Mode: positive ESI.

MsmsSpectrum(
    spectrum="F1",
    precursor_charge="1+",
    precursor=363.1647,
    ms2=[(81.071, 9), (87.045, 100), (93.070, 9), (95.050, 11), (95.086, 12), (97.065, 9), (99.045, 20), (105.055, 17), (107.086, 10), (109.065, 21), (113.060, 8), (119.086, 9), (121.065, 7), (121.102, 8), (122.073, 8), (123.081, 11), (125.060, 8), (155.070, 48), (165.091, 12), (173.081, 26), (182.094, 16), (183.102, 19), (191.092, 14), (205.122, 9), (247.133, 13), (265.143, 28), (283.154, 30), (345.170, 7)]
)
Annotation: Likely formula C16H26O9 ([M+H]+, ion C16H27O9+). (p = 0.77). Eluted at 6.2 min.
Peak assignments: 81.071 = C6H9+; 87.045 = C4H7O2+; 93.070 = C7H9+; 95.050 = C6H7O+; 95.086 = C7H11+; 97.065 = C6H9O+; 99.045 = C5H7O2+; 105.055 = C4H9O3+; 107.086 = C8H11+; 109.065 = C7H9O+; 113.060 = C6H9O2+; 119.086 = C9H11+; 121.065 = C8H9O+; 125.060 = C7H9O2+; 155.070 = C8H11O3+; 165.091 = C10H13O2+; 173.081 = C8H13O4+; 182.094 = C10H14O3+•; 183.102 = C10H15O3+; 191.092 = C8H15O5+; 205.122 = C13H17O2+; 247.133 = C15H19O3+; 265.143 = C15H21O4+ (loss of CH6O5); 283.154 = C15H23O5+ (loss of CH4O4)

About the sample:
Study organism: Lingulodinium
MS platform: Q Exactive
Run details: method: positive mode; material: sea spray aerosol (PPL extracted); setting: coastal pier, red tide bloom
Project: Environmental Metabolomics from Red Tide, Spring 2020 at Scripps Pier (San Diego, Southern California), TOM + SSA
